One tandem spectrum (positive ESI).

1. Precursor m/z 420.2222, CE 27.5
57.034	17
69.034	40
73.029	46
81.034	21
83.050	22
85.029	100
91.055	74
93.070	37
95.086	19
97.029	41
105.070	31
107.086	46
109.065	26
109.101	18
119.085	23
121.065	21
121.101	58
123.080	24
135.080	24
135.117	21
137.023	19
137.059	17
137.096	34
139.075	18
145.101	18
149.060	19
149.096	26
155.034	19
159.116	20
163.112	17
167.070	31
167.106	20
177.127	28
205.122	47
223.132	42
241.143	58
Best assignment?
C19H34NO9+; most likely C19H30O9 as [M+NH4]+. No structure assigned. Estimated probability 0.99.

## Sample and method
Source given for the study: Cercis glabra
Mass spectrometer: Q Exactive
Dataset: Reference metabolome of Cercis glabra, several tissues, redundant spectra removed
